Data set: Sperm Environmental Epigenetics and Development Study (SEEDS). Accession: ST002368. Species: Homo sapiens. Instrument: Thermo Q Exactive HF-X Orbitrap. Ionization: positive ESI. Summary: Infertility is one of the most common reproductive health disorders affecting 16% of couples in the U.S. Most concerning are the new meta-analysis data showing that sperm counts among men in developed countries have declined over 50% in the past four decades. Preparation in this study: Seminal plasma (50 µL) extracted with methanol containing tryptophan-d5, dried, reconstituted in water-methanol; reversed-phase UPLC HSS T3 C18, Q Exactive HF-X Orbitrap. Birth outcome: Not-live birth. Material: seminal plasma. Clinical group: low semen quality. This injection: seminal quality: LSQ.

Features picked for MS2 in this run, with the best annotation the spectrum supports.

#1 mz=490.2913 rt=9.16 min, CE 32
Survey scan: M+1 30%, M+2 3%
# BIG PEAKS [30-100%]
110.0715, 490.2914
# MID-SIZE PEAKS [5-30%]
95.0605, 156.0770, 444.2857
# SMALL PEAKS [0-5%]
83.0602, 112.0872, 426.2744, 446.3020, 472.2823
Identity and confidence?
Likely formula C26H39N3O6 ([M+H]+, ion C26H40N3O6+). Class: Carboxylic acids and derivatives. (p = 0.86).
Peaks:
83.0602 = C4H7N2+
95.0605 = C5H7N2+
110.0715 = C5H8N3+
112.0872 = C5H10N3+
156.0770 = C6H10N3O2+
426.2744 = C25H36N3O3+ loss of CH2O2 + H2O
444.2857 = C25H38N3O4+ loss of CH2O2
446.3020 = C25H40N3O4+ loss of CO2
472.2823 = C26H38N3O5+ loss of H2O
490.2914 = C26H40N3O6+ precursor
Structure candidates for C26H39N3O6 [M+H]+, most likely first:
O=C(CCCCCCC1C(=O)C=CC1C=CC(O)CCCCCO)NC(Cc1cnc[nH]1)C(=O)O (in silico) 9%
CCCCCC(O)C=CC1C(O)CC(=O)C1CC=CCCCC(=O)NC(Cc1cnc[nH]1)C(=O)O (in silico) 4%
other 87%

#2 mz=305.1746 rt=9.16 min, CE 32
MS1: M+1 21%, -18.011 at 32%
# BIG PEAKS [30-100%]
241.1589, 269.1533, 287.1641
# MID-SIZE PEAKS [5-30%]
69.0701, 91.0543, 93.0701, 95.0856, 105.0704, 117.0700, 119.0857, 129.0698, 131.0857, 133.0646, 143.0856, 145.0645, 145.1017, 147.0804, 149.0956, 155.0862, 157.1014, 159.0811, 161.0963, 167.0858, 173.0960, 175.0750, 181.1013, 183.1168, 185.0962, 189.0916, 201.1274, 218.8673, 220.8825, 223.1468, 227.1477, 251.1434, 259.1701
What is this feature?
Ion formula C18H25O4+; adduct and structure open. (p = 1.00).
Peaks:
69.0701 = C5H9+
91.0543 = C7H7+
93.0701 = C7H9+
95.0856 = C7H11+
105.0704 = C8H9+
117.0700 = C9H9+
119.0857 = C9H11+
129.0698 = C10H9+
131.0857 = C10H11+
133.0646 = C9H9O+
143.0856 = C11H11+
145.0645 = C10H9O+
145.1017 = C11H13+
147.0804 = C10H11O+
149.0956 = C10H13O+
155.0862 = C12H11+
157.1014 = C12H13+
159.0811 = C11H11O+
161.0963 = C11H13O+
167.0858 = C13H11+
173.0960 = C12H13O+
175.0750 = C11H11O2+
183.1168 = C14H15+
185.0962 = C13H13O+
189.0916 = C12H13O2+
201.1274 = C14H17O+
241.1589 = C17H21O+ loss of CH2O2 + H2O
251.1434 = C18H19O+ loss of 3 H2O
259.1701 = C17H23O2+ loss of CH2O2
269.1533 = C18H21O2+ loss of 2 H2O
287.1641 = C18H23O3+ loss of H2O

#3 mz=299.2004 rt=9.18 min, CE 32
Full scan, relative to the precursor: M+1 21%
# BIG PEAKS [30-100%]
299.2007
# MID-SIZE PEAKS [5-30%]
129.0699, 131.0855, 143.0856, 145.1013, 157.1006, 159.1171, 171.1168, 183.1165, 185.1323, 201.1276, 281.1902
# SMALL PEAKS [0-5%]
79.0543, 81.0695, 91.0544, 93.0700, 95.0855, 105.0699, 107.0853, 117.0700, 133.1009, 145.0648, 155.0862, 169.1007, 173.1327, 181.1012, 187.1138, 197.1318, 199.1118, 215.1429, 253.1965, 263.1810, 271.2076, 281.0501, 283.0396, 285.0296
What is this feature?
Ion formula C20H27O2+; adduct and structure open. (p = 1.00).
Peaks:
79.0543 = C6H7+
81.0695 = C6H9+
91.0544 = C7H7+
93.0700 = C7H9+
95.0855 = C7H11+
105.0699 = C8H9+
107.0853 = C8H11+
117.0700 = C9H9+
129.0699 = C10H9+
131.0855 = C10H11+
133.1009 = C10H13+
143.0856 = C11H11+
145.0648 = C10H9O+
145.1013 = C11H13+
155.0862 = C12H11+
157.1006 = C12H13+
159.1171 = C12H15+
169.1007 = C13H13+
171.1168 = C13H15+
173.1327 = C13H17+
181.1012 = C14H13+
183.1165 = C14H15+
185.1323 = C14H17+
197.1318 = C15H17+
199.1118 = C14H15O+
201.1276 = C14H17O+ loss of C6H10O
215.1429 = C15H19O+ loss of C5H8O
281.1902 = C20H25O+ loss of H2O
299.2007 = C20H27O2+ precursor
Structure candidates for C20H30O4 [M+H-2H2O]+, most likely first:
Prostaglandin J2, CCCCCC(O)C=CC1C(=O)C=CC1CC=CCCCC(=O)O 12%
other 88%

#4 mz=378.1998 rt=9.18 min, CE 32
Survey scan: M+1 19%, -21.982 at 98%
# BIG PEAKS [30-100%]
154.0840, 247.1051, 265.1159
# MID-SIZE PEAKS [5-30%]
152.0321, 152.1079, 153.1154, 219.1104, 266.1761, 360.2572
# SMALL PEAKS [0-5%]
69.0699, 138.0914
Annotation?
No confident match or formula.

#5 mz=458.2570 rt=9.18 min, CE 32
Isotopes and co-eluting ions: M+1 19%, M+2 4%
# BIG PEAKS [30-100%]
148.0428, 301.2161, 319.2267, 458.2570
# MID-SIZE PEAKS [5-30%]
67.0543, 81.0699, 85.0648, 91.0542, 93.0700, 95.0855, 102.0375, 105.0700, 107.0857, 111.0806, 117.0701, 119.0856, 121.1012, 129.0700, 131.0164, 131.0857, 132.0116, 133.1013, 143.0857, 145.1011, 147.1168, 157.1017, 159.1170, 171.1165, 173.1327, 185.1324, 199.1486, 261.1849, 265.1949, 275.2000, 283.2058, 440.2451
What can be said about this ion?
Ion formula C23H40NO6S+; adduct and structure open. (p = 0.99).
Peaks:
67.0543 = C5H7+
81.0699 = C6H9+
85.0648 = C5H9O+
91.0542 = C7H7+
93.0700 = C7H9+
95.0855 = C7H11+
102.0375 = C4H8NS+
105.0700 = C8H9+
107.0857 = C8H11+
111.0806 = C7H11O+
117.0701 = C9H9+
119.0856 = C9H11+
121.1012 = C9H13+
129.0700 = C10H9+
131.0164 = C5H7O2S+
131.0857 = C10H11+
132.0116 = C4H6NO2S+
133.1013 = C10H13+
143.0857 = C11H11+
145.1011 = C11H13+
147.1168 = C11H15+
148.0428 = C5H10NO2S+
157.1017 = C12H13+
159.1170 = C12H15+
171.1165 = C13H15+
173.1327 = C13H17+
185.1324 = C14H17+
199.1486 = C15H19+
261.1849 = C17H25O2+
265.1949 = C20H25+
275.2000 = C18H27O2+
283.2058 = C20H27O+
301.2161 = C20H29O2+
319.2267 = C20H31O3+
458.2570 = C23H40NO6S+ precursor

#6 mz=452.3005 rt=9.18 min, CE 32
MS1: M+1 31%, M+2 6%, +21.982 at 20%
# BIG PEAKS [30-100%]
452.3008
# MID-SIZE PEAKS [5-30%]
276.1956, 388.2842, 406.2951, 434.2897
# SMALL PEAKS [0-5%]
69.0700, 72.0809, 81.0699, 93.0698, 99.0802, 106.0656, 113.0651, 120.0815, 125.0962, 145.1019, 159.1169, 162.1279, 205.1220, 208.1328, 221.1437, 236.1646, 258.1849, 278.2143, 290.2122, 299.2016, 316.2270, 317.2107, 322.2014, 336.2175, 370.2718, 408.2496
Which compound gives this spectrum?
Ion formula C25H42NO6+; adduct and structure open. (p = 0.99).
Peaks:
69.0700 = C5H9+
72.0809 = C4H10N+
81.0699 = C6H9+
93.0698 = C7H9+
99.0802 = C6H11O+
106.0656 = C7H8N+
120.0815 = C8H10N+
125.0962 = C8H13O+
145.1019 = C11H13+
159.1169 = C12H15+
162.1279 = C11H16N+
205.1220 = C13H17O2+
208.1328 = C12H18NO2+
236.1646 = C14H22NO2+
258.1849 = C17H24NO+
276.1956 = C17H26NO2+
290.2122 = C18H28NO2+
316.2270 = C20H30NO2+
317.2107 = C20H29O3+
322.2014 = C18H28NO4+
336.2175 = C19H30NO4+
388.2842 = C24H38NO3+ loss of CH2O2 + H2O
406.2951 = C24H40NO4+ loss of CH2O2
434.2897 = C25H40NO5+ loss of H2O
452.3008 = C25H42NO6+ precursor

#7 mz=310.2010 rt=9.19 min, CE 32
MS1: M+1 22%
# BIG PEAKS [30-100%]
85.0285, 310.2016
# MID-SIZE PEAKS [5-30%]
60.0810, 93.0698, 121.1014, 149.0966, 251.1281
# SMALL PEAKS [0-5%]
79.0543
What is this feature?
[M+H]+ of CAR 10:3, C17H27NO4 (rule-based lipid annotation).
Peaks:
60.0810 = C3H10N+
79.0543 = C6H7+
85.0285 = C4H5O2+
93.0698 = C7H9+
121.1014 = C9H13+
149.0966 = C10H13O+
251.1281 = C14H19O4+ loss of C3H9N
310.2016 = C17H28NO4+ precursor

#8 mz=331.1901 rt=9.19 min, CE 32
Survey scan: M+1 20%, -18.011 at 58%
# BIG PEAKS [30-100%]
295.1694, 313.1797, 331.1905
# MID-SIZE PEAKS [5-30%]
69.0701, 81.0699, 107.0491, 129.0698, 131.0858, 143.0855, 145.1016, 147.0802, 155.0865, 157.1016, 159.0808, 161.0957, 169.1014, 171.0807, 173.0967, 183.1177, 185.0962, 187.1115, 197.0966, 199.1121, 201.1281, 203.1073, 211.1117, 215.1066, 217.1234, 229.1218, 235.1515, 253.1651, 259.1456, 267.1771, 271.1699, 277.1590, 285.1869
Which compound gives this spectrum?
Ion formula C20H27O4+; adduct and structure open. (p = 1.00).
Peaks:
69.0701 = C5H9+
81.0699 = C6H9+
107.0491 = C7H7O+
129.0698 = C10H9+
131.0858 = C10H11+
143.0855 = C11H11+
145.1016 = C11H13+
147.0802 = C10H11O+
155.0865 = C12H11+
157.1016 = C12H13+
159.0808 = C11H11O+
161.0957 = C11H13O+
169.1014 = C13H13+
171.0807 = C12H11O+
173.0967 = C12H13O+
183.1177 = C14H15+
185.0962 = C13H13O+
187.1115 = C13H15O+
197.0966 = C14H13O+
199.1121 = C14H15O+
201.1281 = C14H17O+
203.1073 = C13H15O2+
211.1117 = C15H15O+
215.1066 = C14H15O2+
217.1234 = C14H17O2+
229.1218 = C15H17O2+
271.1699 = C18H23O2+ loss of C2H4O2
277.1590 = C20H21O+ loss of 3 H2O
295.1694 = C20H23O2+ loss of 2 H2O
313.1797 = C20H25O3+ loss of H2O
331.1905 = C20H27O4+ precursor

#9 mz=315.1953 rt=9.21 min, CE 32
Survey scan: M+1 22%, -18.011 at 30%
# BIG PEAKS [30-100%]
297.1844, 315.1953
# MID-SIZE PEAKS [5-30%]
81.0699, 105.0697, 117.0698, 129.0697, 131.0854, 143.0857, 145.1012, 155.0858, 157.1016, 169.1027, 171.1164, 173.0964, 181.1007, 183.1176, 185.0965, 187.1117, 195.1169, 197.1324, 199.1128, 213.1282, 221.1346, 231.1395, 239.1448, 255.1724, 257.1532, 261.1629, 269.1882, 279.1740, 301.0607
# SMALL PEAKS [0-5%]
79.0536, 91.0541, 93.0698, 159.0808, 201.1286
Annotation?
Ion formula C20H27O3+; adduct and structure open. (p = 1.00).
Peaks:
79.0536 = C6H7+
81.0699 = C6H9+
91.0541 = C7H7+
93.0698 = C7H9+
105.0697 = C8H9+
117.0698 = C9H9+
129.0697 = C10H9+
131.0854 = C10H11+
143.0857 = C11H11+
145.1012 = C11H13+
155.0858 = C12H11+
157.1016 = C12H13+
159.0808 = C11H11O+
171.1164 = C13H15+
173.0964 = C12H13O+
181.1007 = C14H13+
183.1176 = C14H15+
185.0965 = C13H13O+
187.1117 = C13H15O+
195.1169 = C15H15+
197.1324 = C15H17+
199.1128 = C14H15O+
213.1282 = C15H17O+
257.1532 = C17H21O2+ loss of C3H6O
279.1740 = C20H23O+ loss of 2 H2O
297.1844 = C20H25O2+ loss of H2O
315.1953 = C20H27O3+ precursor

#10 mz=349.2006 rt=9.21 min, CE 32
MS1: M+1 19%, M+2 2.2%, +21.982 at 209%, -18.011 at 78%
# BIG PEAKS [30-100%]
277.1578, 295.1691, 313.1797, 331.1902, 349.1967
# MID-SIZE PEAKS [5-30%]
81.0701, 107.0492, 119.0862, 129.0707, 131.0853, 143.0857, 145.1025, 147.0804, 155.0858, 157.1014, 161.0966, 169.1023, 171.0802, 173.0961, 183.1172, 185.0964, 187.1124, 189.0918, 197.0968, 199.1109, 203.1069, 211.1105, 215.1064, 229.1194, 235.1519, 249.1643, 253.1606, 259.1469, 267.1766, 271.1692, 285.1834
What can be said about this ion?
Likely formula C20H28O5 ([M+H]+, ion C20H29O5+). (p = 0.78).
Peaks:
81.0701 = C6H9+
107.0492 = C7H7O+
119.0862 = C9H11+
129.0707 = C10H9+
131.0853 = C10H11+
143.0857 = C11H11+
147.0804 = C10H11O+
155.0858 = C12H11+
157.1014 = C12H13+
161.0966 = C11H13O+
169.1023 = C13H13+
171.0802 = C12H11O+
173.0961 = C12H13O+
183.1172 = C14H15+
185.0964 = C13H13O+
187.1124 = C13H15O+
189.0918 = C12H13O2+
199.1109 = C14H15O+
203.1069 = C13H15O2+
215.1064 = C14H15O2+
249.1643 = C19H21+
271.1692 = C18H23O2+ loss of C2H6O3
295.1691 = C20H23O2+ loss of 3 H2O
313.1797 = C20H25O3+ loss of 2 H2O
331.1902 = C20H27O4+ loss of H2O

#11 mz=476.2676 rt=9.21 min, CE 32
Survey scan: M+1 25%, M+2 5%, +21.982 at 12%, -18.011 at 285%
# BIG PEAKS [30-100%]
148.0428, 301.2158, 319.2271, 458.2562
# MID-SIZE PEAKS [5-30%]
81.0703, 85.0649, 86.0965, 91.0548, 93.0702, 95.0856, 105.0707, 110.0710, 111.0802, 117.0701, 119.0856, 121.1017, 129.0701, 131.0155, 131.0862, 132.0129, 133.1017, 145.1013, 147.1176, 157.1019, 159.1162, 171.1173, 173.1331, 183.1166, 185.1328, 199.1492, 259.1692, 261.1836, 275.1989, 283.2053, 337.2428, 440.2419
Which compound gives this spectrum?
Likely formula C23H41NO7S ([M+H]+, ion C23H42NO7S+). (p = 0.98).
Peaks:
81.0703 = C6H9+
85.0649 = C5H9O+
86.0965 = C5H12N+
91.0548 = C7H7+
93.0702 = C7H9+
95.0856 = C7H11+
105.0707 = C8H9+
111.0802 = C7H11O+
117.0701 = C9H9+
119.0856 = C9H11+
121.1017 = C9H13+
129.0701 = C10H9+
131.0155 = C5H7O2S+
131.0862 = C10H11+
133.1017 = C10H13+
145.1013 = C11H13+
147.1176 = C11H15+
148.0428 = C5H10NO2S+
157.1019 = C12H13+
159.1162 = C12H15+
171.1173 = C13H15+
173.1331 = C13H17+
183.1166 = C14H15+
185.1328 = C14H17+
199.1492 = C15H19+
259.1692 = C17H23O2+
283.2053 = C20H27O+
301.2158 = C20H29O2+
319.2271 = C20H31O3+
458.2562 = C23H40NO6S+ loss of H2O

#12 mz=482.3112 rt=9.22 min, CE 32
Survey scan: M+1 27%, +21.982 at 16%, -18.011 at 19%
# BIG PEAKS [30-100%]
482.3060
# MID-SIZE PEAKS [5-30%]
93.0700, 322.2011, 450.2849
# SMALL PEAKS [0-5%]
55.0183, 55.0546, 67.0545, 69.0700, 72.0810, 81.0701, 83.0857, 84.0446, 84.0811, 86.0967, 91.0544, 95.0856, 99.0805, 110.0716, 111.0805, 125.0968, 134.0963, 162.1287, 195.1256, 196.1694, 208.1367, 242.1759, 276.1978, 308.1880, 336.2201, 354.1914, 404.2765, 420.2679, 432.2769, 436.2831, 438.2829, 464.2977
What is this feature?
Not annotated.

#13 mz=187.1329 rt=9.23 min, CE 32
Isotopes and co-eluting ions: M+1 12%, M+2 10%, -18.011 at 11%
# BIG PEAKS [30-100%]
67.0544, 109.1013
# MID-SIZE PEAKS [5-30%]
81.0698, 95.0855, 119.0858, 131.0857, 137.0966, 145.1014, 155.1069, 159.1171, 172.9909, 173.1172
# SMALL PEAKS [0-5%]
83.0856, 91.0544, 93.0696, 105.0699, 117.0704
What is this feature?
Likely formula C10H18O3 ([M+H]+, ion C10H19O3+). (p = 0.97).
Peaks:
67.0544 = C5H7+
81.0698 = C6H9+
83.0856 = C6H11+
91.0544 = C7H7+ loss of C3H12O3
93.0696 = C7H9+ loss of C3H10O3
95.0855 = C7H11+ loss of C3H8O3
105.0699 = C8H9+ loss of C2H10O3
109.1013 = C8H13+ loss of C2H6O3
117.0704 = C9H9+ loss of CH10O3
119.0858 = C9H11+ loss of CH8O3
137.0966 = C9H13O+ loss of CH6O2
155.1069 = C9H15O2+ loss of CH4O
173.1172 = C9H17O3+ loss of CH2
Structure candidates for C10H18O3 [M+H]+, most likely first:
Methyl 9-oxononanoate, COC(=O)CCCCCCCC=O 31%
other 69%

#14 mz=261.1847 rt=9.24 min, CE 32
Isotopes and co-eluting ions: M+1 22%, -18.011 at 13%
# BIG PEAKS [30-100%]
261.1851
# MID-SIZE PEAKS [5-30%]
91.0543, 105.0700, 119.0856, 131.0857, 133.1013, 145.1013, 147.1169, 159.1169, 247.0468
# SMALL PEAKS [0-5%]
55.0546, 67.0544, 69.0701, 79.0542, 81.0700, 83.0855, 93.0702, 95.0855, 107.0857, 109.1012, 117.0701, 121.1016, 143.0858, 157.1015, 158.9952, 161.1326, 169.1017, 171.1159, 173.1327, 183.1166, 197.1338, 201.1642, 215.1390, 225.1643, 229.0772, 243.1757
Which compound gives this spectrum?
Ion formula C17H25O2+; adduct and structure open. (p = 0.99).
Peaks:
55.0546 = C4H7+
67.0544 = C5H7+
69.0701 = C5H9+
79.0542 = C6H7+
81.0700 = C6H9+
83.0855 = C6H11+
91.0543 = C7H7+
93.0702 = C7H9+
95.0855 = C7H11+
105.0700 = C8H9+
107.0857 = C8H11+
109.1012 = C8H13+
117.0701 = C9H9+
119.0856 = C9H11+
121.1016 = C9H13+
131.0857 = C10H11+
133.1013 = C10H13+
143.0858 = C11H11+
145.1013 = C11H13+
147.1169 = C11H15+
157.1015 = C12H13+
159.1169 = C12H15+
161.1326 = C12H17+
173.1327 = C13H17+ loss of C4H8O2
183.1166 = C14H15+ loss of C3H10O2
201.1642 = C15H21+ loss of C2H4O2
225.1643 = C17H21+ loss of 2 H2O
261.1851 = C17H25O2+ precursor

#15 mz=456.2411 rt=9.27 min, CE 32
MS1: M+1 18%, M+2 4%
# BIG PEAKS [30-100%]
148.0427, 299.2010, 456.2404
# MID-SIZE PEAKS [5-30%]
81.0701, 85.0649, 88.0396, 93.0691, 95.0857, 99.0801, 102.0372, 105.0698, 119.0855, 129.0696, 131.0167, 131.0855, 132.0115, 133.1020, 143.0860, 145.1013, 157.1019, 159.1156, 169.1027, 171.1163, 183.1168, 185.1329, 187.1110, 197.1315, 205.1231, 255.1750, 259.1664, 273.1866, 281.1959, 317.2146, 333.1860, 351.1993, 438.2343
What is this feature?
Ion formula C23H38NO6S+; adduct and structure open. (p = 0.99).
Peaks:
81.0701 = C6H9+
85.0649 = C5H9O+
88.0396 = C3H6NO2+
93.0691 = C7H9+
95.0857 = C7H11+
99.0801 = C6H11O+
102.0372 = C4H8NS+
105.0698 = C8H9+
119.0855 = C9H11+
129.0696 = C10H9+
131.0167 = C5H7O2S+
131.0855 = C10H11+
132.0115 = C4H6NO2S+
133.1020 = C10H13+
143.0860 = C11H11+
145.1013 = C11H13+
148.0427 = C5H10NO2S+
157.1019 = C12H13+
171.1163 = C13H15+
183.1168 = C14H15+
185.1329 = C14H17+
187.1110 = C13H15O+
205.1231 = C13H17O2+
255.1750 = C18H23O+
281.1959 = C13H29O6+
299.2010 = C20H27O2+
317.2146 = C17H33O3S+
351.1993 = C20H31O3S+
456.2404 = C23H38NO6S+ precursor

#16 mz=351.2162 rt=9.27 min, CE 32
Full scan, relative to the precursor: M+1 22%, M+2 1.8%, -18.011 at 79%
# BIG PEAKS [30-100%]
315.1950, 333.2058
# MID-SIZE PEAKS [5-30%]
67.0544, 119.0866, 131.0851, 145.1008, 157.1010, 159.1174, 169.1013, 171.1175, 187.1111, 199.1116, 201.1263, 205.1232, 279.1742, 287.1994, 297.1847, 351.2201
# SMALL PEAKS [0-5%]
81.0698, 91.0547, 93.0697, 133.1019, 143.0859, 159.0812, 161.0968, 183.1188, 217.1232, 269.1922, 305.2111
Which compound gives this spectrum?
Ion formula C20H31O5+; adduct and structure open. (p = 1.00).
Peaks:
67.0544 = C5H7+
81.0698 = C6H9+
91.0547 = C7H7+
93.0697 = C7H9+
119.0866 = C9H11+
131.0851 = C10H11+
133.1019 = C10H13+
143.0859 = C11H11+
145.1008 = C11H13+
157.1010 = C12H13+
159.0812 = C11H11O+
159.1174 = C12H15+
161.0968 = C11H13O+
169.1013 = C13H13+
171.1175 = C13H15+
187.1111 = C13H15O+
205.1232 = C13H17O2+
217.1232 = C14H17O2+
279.1742 = C20H23O+ loss of H8O4
297.1847 = C20H25O2+ loss of 3 H2O
305.2111 = C19H29O3+ loss of CH2O2
315.1950 = C20H27O3+ loss of 2 H2O
333.2058 = C20H29O4+ loss of H2O
351.2201 = C20H31O5+ precursor

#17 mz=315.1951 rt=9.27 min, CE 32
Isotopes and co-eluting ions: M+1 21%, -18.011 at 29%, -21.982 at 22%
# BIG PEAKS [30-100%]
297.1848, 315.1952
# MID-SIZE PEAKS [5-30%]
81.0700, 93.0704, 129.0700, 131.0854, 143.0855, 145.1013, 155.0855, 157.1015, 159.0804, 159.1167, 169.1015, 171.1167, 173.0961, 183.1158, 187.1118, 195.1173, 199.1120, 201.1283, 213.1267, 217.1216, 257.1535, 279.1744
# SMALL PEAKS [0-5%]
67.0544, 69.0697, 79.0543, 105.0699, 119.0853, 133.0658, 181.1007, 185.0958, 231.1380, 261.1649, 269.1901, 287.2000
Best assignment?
Ion formula C20H27O3+; adduct and structure open. (p = 1.00).
Peaks:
67.0544 = C5H7+
69.0697 = C5H9+
79.0543 = C6H7+
81.0700 = C6H9+
93.0704 = C7H9+
105.0699 = C8H9+
119.0853 = C9H11+
129.0700 = C10H9+
131.0854 = C10H11+
133.0658 = C9H9O+
143.0855 = C11H11+
145.1013 = C11H13+
155.0855 = C12H11+
157.1015 = C12H13+
159.0804 = C11H11O+
159.1167 = C12H15+
169.1015 = C13H13+
171.1167 = C13H15+
173.0961 = C12H13O+
181.1007 = C14H13+
185.0958 = C13H13O+
187.1118 = C13H15O+
195.1173 = C15H15+
199.1120 = C14H15O+
201.1283 = C14H17O+
213.1267 = C15H17O+
217.1216 = C14H17O2+ loss of C6H10O
231.1380 = C15H19O2+ loss of C5H8O
257.1535 = C17H21O2+ loss of C3H6O
261.1649 = C20H21+ loss of 3 H2O
269.1901 = C19H25O+ loss of CH2O2
279.1744 = C20H23O+ loss of 2 H2O
287.2000 = C19H27O2+ loss of CO
297.1848 = C20H25O2+ loss of H2O
315.1952 = C20H27O3+ precursor

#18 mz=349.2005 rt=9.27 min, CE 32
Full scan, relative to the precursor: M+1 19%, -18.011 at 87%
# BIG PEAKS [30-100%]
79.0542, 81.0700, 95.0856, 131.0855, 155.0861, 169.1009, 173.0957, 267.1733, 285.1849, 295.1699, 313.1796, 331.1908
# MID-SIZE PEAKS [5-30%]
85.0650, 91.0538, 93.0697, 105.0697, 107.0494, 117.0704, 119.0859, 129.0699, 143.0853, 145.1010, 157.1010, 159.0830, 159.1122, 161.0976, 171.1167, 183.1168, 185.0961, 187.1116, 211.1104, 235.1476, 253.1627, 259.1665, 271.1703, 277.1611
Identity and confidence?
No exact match. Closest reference: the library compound, CC12CC(O)C(O)CC1CCC1=C2CC(=O)C2(C)CC(=O)CC12 ([M+H]+ 319.1904), shifted by +30.0106 (+CH2O). Likely C20H28O5, observed as [M+H]+. The scaffold is a hypothesis.
Peaks:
79.0542 = C6H7+
81.0700 = C6H9+
91.0538 = C7H7+
93.0697 = C7H9+
95.0856 = C7H11+
105.0697 = C8H9+
117.0704 = C9H9+
119.0859 = C9H11+
129.0699 = C10H9+
131.0855 = C10H11+
143.0853 = C11H11+
145.1010 = C11H13+
155.0861 = C12H11+
157.1010 = C12H13+
169.1009 = C13H13+
171.1167 = C13H15+
173.0957 = C12H13O+
183.1168 = C14H15+
185.0961 = C13H13O+
187.1116 = C13H15O+
271.1703 = C18H23O2+ loss of C2H6O3
285.1849 = C19H25O2+ loss of CH2O2 + H2O
295.1699 = C20H23O2+ loss of 3 H2O
313.1796 = C20H25O3+ loss of 2 H2O
331.1908 = C20H27O4+ loss of H2O
